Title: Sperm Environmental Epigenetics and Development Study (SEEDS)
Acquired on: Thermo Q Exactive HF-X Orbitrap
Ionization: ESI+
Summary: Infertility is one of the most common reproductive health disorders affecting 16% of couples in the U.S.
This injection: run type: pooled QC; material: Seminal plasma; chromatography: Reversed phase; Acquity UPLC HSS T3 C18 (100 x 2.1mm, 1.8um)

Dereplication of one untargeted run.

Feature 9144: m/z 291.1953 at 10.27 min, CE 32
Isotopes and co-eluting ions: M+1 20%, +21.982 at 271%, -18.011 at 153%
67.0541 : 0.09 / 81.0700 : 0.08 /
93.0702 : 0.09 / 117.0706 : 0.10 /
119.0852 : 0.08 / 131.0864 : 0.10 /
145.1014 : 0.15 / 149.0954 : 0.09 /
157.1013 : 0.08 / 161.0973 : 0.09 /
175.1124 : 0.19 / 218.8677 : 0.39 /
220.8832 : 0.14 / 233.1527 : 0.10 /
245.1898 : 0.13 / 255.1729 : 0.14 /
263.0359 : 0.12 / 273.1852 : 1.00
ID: Composition C18H27O3+; not identified further. Confidence 0.99.
Ranked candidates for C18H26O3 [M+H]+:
CCC=CC=C1C(=O)C=CC1CCCCCCCC(=O)O, p=7%
Ecklonialactone A, CCC1OC(=O)CCCCC=CCC=CC2C1CC1OC12, p=6%
not listed, p=87%
Peaks:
67.0541 = C5H7+
81.0700 = C6H9+
93.0702 = C7H9+
117.0706 = C9H9+
119.0852 = C9H11+
131.0864 = C10H11+
145.1014 = C11H13+
149.0954 = C10H13O+
157.1013 = C12H13+
175.1124 = C12H15O+
245.1898 = C17H25O+ (loss of CH2O2)
273.1852 = C18H25O2+ (loss of H2O)

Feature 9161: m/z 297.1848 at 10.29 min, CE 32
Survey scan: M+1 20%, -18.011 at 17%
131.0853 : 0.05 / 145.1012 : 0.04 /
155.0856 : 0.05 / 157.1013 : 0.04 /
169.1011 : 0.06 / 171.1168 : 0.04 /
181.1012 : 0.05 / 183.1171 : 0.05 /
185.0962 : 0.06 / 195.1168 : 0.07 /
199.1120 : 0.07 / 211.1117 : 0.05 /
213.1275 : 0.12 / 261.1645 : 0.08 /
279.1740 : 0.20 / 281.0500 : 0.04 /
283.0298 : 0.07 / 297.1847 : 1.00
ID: Composition C20H25O2+; not identified further. Confidence 1.00.
Peaks:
131.0853 = C10H11+
145.1012 = C11H13+
155.0856 = C12H11+
157.1013 = C12H13+
169.1011 = C13H13+
171.1168 = C13H15+
181.1012 = C14H13+
183.1171 = C14H15+
185.0962 = C13H13O+
195.1168 = C15H15+
199.1120 = C14H15O+ (loss of C6H10O)
211.1117 = C15H15O+ (loss of C5H10O)
213.1275 = C15H17O+ (loss of C5H8O)
261.1645 = C20H21+ (loss of 2 H2O)
279.1740 = C20H23O+ (loss of H2O)
297.1847 = precursor

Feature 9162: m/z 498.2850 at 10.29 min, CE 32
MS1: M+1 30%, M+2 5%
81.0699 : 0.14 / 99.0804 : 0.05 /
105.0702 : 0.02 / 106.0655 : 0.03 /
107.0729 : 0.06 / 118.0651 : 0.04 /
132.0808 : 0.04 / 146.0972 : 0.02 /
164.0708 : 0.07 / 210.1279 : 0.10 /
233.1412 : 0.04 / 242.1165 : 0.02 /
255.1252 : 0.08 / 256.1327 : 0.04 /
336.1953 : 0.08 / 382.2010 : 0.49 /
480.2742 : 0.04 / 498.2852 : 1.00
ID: Composition C29H40NO6+; not identified further. Confidence 0.98.
Peaks:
81.0699 = C6H9+
99.0804 = C6H11O+
105.0702 = C8H9+
106.0655 = C7H8N+
107.0729 = C7H9N+•
118.0651 = C8H8N+
132.0808 = C9H10N+
164.0708 = C9H10NO2+
210.1279 = C15H16N+
255.1252 = C16H17NO2+•
256.1327 = C16H18NO2+
336.1953 = C22H26NO2+
382.2010 = C23H28NO4+
480.2742 = C29H38NO5+ (loss of H2O)
498.2852 = precursor

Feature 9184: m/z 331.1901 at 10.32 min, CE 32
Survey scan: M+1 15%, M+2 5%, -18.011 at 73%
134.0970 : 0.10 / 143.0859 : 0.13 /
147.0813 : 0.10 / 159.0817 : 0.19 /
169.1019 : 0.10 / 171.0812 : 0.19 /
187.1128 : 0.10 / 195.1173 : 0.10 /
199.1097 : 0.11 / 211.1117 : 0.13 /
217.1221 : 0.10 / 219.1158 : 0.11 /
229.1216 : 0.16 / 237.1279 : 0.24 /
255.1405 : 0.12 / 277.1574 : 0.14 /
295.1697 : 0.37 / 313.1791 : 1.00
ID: Composition C20H27O4+; not identified further. Confidence 1.00.
Peaks:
143.0859 = C11H11+
147.0813 = C10H11O+
169.1019 = C13H13+
171.0812 = C12H11O+
187.1128 = C13H15O+
195.1173 = C15H15+
211.1117 = C15H15O+
217.1221 = C14H17O2+
229.1216 = C15H17O2+
237.1279 = C17H17O+ (loss of C3H10O3)
295.1697 = C20H23O2+ (loss of 2 H2O)
313.1791 = C20H25O3+ (loss of H2O)

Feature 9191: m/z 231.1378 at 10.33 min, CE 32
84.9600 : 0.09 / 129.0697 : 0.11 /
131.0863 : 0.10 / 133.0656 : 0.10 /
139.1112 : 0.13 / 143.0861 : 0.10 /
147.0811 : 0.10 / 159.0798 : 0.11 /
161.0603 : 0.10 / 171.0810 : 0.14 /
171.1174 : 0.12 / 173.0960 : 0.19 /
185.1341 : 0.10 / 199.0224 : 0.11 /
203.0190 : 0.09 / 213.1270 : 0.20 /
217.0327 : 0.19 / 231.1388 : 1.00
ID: Composition C15H19O2+; not identified further. Confidence 0.99.
Peaks:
129.0697 = C10H9+
131.0863 = C10H11+
133.0656 = C9H9O+ (loss of C6H10O)
139.1112 = C9H15O+ (loss of C6H4O)
143.0861 = C11H11+ (loss of C4H8O2)
147.0811 = C10H11O+ (loss of C5H8O)
159.0798 = C11H11O+ (loss of C4H8O)
161.0603 = C10H9O2+ (loss of C5H10)
171.0810 = C12H11O+ (loss of C3H8O)
171.1174 = C13H15+ (loss of C2H4O2)
173.0960 = C12H13O+ (loss of C3H6O)
213.1270 = C15H17O+ (loss of H2O)
231.1388 = precursor

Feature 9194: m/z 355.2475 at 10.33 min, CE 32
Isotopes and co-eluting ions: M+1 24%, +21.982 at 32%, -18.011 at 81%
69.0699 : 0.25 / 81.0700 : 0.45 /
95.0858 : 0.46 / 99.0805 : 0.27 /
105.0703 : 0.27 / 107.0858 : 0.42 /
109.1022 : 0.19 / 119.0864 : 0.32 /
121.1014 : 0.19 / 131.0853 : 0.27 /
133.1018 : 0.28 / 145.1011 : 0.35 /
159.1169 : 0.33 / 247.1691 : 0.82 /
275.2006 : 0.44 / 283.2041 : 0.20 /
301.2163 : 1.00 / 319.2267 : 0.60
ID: Composition C20H35O5+; not identified further. Confidence 1.00.
Ranked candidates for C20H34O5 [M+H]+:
CC1CCC2(CO)C(C(=O)O)=CCCC2C1(C)CCC(CO)CCO, p=6%
dinoprost, CCCCCC(O)C=CC1C(O)CC(O)C1CC=CCCCC(=O)O, p=5%
not listed, p=89%
Peaks:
69.0699 = C5H9+
81.0700 = C6H9+
95.0858 = C7H11+
99.0805 = C6H11O+
105.0703 = C8H9+
107.0858 = C8H11+
109.1022 = C8H13+
119.0864 = C9H11+
121.1014 = C9H13+
131.0853 = C10H11+
133.1018 = C10H13+
145.1011 = C11H13+
159.1169 = C12H15+
275.2006 = C18H27O2+ (loss of C2H8O3)
301.2163 = C20H29O2+ (loss of 3 H2O)
319.2267 = C20H31O3+ (loss of 2 H2O)

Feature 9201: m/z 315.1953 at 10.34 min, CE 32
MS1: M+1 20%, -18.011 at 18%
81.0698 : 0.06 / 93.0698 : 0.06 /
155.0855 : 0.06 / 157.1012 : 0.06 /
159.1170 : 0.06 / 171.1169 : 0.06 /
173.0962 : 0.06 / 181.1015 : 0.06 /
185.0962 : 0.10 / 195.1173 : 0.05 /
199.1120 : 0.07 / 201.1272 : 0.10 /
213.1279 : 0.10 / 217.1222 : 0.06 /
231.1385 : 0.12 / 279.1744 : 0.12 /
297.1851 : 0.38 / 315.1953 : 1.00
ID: Composition C20H27O3+; not identified further. Confidence 1.00.
Peaks:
81.0698 = C6H9+
93.0698 = C7H9+
155.0855 = C12H11+
157.1012 = C12H13+
159.1170 = C12H15+
171.1169 = C13H15+
173.0962 = C12H13O+
181.1015 = C14H13+
185.0962 = C13H13O+
195.1173 = C15H15+
199.1120 = C14H15O+
201.1272 = C14H17O+
213.1279 = C15H17O+
217.1222 = C14H17O2+ (loss of C6H10O)
231.1385 = C15H19O2+ (loss of C5H8O)
279.1744 = C20H23O+ (loss of 2 H2O)
297.1851 = C20H25O2+ (loss of H2O)
315.1953 = precursor

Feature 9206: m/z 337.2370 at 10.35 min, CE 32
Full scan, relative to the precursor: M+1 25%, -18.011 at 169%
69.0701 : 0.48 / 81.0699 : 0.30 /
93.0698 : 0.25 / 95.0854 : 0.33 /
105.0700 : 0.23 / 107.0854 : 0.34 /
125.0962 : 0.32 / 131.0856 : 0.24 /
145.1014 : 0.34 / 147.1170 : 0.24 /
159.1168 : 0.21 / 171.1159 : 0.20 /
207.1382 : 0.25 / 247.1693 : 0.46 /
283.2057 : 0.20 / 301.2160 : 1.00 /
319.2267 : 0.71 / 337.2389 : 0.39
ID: Composition C20H33O4+; not identified further. May be an in-source fragment. Confidence 1.00.
Peaks:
69.0701 = C5H9+
81.0699 = C6H9+
93.0698 = C7H9+
95.0854 = C7H11+
105.0700 = C8H9+
107.0854 = C8H11+
125.0962 = C8H13O+
131.0856 = C10H11+
145.1014 = C11H13+
147.1170 = C11H15+
159.1168 = C12H15+
207.1382 = C13H19O2+
247.1693 = C16H23O2+ (loss of C4H10O2)
283.2057 = C20H27O+ (loss of 3 H2O)
301.2160 = C20H29O2+ (loss of 2 H2O)
319.2267 = C20H31O3+ (loss of H2O)
337.2389 = precursor

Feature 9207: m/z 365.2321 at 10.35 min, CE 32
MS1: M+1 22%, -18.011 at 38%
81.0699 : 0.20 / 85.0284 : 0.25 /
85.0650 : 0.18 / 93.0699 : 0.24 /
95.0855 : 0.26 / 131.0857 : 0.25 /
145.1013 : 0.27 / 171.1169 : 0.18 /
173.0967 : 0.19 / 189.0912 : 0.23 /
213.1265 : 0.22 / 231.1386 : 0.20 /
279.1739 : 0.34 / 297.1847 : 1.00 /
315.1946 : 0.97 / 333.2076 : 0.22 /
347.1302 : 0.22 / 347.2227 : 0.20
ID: Composition C21H33O5+; not identified further. Confidence 0.99.
Peaks:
81.0699 = C6H9+
85.0284 = C4H5O2+
85.0650 = C5H9O+
93.0699 = C7H9+
95.0855 = C7H11+
131.0857 = C10H11+
145.1013 = C11H13+
171.1169 = C13H15+
173.0967 = C12H13O+
189.0912 = C12H13O2+
231.1386 = C15H19O2+
279.1739 = C20H23O+ (loss of CH10O4)
297.1847 = C20H25O2+ (loss of CH8O3)
315.1946 = C20H27O3+ (loss of CH6O2)
347.2227 = C21H31O4+ (loss of H2O)

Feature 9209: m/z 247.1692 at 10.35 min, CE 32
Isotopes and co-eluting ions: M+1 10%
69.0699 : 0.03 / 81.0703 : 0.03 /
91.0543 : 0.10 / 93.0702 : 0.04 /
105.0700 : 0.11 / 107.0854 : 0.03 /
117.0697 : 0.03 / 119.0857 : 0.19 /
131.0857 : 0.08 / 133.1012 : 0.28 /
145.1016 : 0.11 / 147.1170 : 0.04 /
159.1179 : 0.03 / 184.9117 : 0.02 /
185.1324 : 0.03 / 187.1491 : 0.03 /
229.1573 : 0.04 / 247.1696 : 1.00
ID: Composition C16H23O2+; not identified further. Confidence 1.00.
Peaks:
69.0699 = C5H9+
81.0703 = C6H9+
91.0543 = C7H7+
93.0702 = C7H9+
105.0700 = C8H9+
107.0854 = C8H11+
117.0697 = C9H9+
119.0857 = C9H11+
131.0857 = C10H11+
133.1012 = C10H13+
145.1016 = C11H13+
147.1170 = C11H15+
159.1179 = C12H15+ (loss of C4H8O2)
185.1324 = C14H17+ (loss of C2H6O2)
187.1491 = C14H19+ (loss of C2H4O2)
247.1696 = precursor

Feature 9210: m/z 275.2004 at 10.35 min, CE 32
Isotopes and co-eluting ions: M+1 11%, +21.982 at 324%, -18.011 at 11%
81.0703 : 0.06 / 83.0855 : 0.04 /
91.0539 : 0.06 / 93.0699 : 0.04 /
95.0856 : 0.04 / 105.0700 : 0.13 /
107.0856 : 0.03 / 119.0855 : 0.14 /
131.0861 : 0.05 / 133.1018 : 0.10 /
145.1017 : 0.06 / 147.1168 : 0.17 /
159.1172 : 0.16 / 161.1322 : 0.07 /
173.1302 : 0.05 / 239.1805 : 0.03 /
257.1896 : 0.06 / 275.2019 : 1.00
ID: Composition C18H27O2+; not identified further. Confidence 1.00.
Peaks:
81.0703 = C6H9+
83.0855 = C6H11+
91.0539 = C7H7+
93.0699 = C7H9+
95.0856 = C7H11+
105.0700 = C8H9+
107.0856 = C8H11+
119.0855 = C9H11+
131.0861 = C10H11+
133.1018 = C10H13+
145.1017 = C11H13+
147.1168 = C11H15+
159.1172 = C12H15+
161.1322 = C12H17+
239.1805 = C18H23+ (loss of 2 H2O)
257.1896 = C18H25O+ (loss of H2O)
275.2019 = precursor

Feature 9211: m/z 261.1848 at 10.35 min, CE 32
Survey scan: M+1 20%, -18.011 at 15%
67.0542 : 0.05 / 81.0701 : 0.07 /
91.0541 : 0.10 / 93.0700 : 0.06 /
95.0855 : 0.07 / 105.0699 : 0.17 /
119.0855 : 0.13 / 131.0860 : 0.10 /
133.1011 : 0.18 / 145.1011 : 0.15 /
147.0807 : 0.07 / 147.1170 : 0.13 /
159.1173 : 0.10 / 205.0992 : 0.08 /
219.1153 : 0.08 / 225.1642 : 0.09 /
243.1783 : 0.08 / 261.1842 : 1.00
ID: Composition C17H25O2+; not identified further. Confidence 0.99.
Peaks:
67.0542 = C5H7+
81.0701 = C6H9+
91.0541 = C7H7+
93.0700 = C7H9+
95.0855 = C7H11+
105.0699 = C8H9+
119.0855 = C9H11+
131.0860 = C10H11+
133.1011 = C10H13+
145.1011 = C11H13+
147.0807 = C10H11O+
147.1170 = C11H15+
159.1173 = C12H15+
225.1642 = C17H21+ (loss of 2 H2O)
261.1842 = precursor

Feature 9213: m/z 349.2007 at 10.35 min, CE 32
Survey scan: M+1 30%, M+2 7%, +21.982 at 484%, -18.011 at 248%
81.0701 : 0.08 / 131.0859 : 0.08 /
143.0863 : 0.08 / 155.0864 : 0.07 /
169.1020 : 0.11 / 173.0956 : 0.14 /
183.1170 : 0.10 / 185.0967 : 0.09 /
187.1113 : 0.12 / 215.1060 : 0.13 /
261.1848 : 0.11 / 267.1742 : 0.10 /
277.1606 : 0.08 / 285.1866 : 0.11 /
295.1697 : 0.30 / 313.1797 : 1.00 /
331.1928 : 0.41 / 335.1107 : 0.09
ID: Composition C20H29O5+; not identified further. Confidence 1.00.
Peaks:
81.0701 = C6H9+
131.0859 = C10H11+
143.0863 = C11H11+
155.0864 = C12H11+
169.1020 = C13H13+
173.0956 = C12H13O+
183.1170 = C14H15+
185.0967 = C13H13O+
187.1113 = C13H15O+
215.1060 = C14H15O2+
261.1848 = C17H25O2+ (loss of C3H4O3)
267.1742 = C19H23O+ (loss of CH6O4)
295.1697 = C20H23O2+ (loss of 3 H2O)
313.1797 = C20H25O3+ (loss of 2 H2O)

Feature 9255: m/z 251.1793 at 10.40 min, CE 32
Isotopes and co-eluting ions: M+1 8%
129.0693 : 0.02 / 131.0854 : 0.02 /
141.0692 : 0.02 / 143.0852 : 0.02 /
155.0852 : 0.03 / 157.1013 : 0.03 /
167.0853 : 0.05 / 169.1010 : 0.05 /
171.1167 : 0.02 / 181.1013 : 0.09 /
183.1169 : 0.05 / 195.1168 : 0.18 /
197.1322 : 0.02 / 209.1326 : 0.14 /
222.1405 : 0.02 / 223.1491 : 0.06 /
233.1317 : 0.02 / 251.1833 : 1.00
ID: Unassigned.

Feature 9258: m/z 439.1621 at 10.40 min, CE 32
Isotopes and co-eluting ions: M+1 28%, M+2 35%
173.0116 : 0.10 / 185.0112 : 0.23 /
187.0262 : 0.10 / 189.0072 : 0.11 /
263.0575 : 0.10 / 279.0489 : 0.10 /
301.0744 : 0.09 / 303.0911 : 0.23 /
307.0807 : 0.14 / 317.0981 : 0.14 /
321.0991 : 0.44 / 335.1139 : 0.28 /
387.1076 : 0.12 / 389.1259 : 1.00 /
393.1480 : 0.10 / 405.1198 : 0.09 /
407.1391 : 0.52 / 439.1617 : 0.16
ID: Not annotated.

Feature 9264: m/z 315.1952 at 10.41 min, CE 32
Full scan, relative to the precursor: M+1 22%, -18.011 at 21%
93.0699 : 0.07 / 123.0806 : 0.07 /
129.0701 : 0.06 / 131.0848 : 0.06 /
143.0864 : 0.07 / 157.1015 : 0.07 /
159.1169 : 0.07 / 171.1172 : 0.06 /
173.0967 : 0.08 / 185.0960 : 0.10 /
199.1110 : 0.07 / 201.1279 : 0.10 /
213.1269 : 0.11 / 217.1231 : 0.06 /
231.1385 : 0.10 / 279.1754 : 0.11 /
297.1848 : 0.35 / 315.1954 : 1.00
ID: Composition C20H27O3+; not identified further. Confidence 1.00.
Peaks:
93.0699 = C7H9+
123.0806 = C8H11O+
129.0701 = C10H9+
131.0848 = C10H11+
143.0864 = C11H11+
157.1015 = C12H13+
159.1169 = C12H15+
171.1172 = C13H15+
173.0967 = C12H13O+
185.0960 = C13H13O+
199.1110 = C14H15O+
201.1279 = C14H17O+
213.1269 = C15H17O+
217.1231 = C14H17O2+ (loss of C6H10O)
231.1385 = C15H19O2+ (loss of C5H8O)
279.1754 = C20H23O+ (loss of 2 H2O)
297.1848 = C20H25O2+ (loss of H2O)
315.1954 = precursor

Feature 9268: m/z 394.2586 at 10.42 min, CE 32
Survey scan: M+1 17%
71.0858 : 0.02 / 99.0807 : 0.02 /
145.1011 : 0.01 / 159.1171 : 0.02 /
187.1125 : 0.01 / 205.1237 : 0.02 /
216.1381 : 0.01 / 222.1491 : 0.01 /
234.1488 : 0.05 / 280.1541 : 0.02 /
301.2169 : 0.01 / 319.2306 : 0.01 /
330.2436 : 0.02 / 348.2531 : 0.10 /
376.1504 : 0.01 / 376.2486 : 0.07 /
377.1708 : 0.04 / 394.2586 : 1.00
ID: Composition C22H36NO5+; not identified further. Confidence 0.99.
Peaks:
71.0858 = C5H11+
99.0807 = C6H11O+
145.1011 = C11H13+
159.1171 = C12H15+
187.1125 = C13H15O+
216.1381 = C14H18NO+
222.1491 = C13H20NO2+
234.1488 = C14H20NO2+
280.1541 = C15H22NO4+
301.2169 = C20H29O2+ (loss of C2H7NO3)
330.2436 = C21H32NO2+ (loss of CH2O2 + H2O)
348.2531 = C21H34NO3+ (loss of CH2O2)
376.2486 = C22H34NO4+ (loss of H2O)
394.2586 = precursor

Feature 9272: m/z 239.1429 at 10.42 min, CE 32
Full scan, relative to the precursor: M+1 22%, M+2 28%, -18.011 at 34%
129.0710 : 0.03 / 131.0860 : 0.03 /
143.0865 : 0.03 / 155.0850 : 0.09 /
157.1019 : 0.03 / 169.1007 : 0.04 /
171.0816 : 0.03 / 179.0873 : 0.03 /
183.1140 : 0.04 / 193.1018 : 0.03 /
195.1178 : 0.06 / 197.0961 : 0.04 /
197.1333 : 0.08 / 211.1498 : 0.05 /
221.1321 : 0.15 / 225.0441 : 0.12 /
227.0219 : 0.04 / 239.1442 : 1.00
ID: Composition C17H19O+; not identified further. Confidence 0.99.
Peaks:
131.0860 = C10H11+
143.0865 = C11H11+ (loss of C6H8O)
155.0850 = C12H11+ (loss of C5H8O)
157.1019 = C12H13+ (loss of C5H6O)
169.1007 = C13H13+ (loss of C4H6O)
171.0816 = C12H11O+ (loss of C5H8)
193.1018 = C15H13+ (loss of C2H6O)
195.1178 = C15H15+ (loss of C2H4O)
197.0961 = C14H13O+ (loss of C3H6)
197.1333 = C15H17+ (loss of C2H2O)
221.1321 = C17H17+ (loss of H2O)
239.1442 = precursor

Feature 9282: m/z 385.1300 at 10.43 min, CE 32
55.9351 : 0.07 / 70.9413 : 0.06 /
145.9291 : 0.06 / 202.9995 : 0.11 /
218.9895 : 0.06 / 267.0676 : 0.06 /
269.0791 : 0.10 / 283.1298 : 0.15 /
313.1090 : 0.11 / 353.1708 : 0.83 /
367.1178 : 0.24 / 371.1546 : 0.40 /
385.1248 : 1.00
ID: Not annotated.

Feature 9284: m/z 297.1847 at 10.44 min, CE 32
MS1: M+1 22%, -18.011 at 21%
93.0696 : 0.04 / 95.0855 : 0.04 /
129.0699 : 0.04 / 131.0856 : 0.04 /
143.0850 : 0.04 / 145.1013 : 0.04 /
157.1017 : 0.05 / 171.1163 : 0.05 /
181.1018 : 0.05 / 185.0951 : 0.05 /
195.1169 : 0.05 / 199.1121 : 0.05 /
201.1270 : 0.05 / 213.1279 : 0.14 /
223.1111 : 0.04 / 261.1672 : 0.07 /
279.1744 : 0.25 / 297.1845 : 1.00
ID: Composition C20H25O2+; not identified further. Confidence 1.00.
Peaks:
93.0696 = C7H9+
95.0855 = C7H11+
129.0699 = C10H9+
131.0856 = C10H11+
143.0850 = C11H11+
145.1013 = C11H13+
157.1017 = C12H13+
171.1163 = C13H15+
181.1018 = C14H13+
195.1169 = C15H15+
199.1121 = C14H15O+ (loss of C6H10O)
201.1270 = C14H17O+ (loss of C6H8O)
213.1279 = C15H17O+ (loss of C5H8O)
223.1111 = C16H15O+ (loss of C4H10O)
279.1744 = C20H23O+ (loss of H2O)
297.1845 = precursor
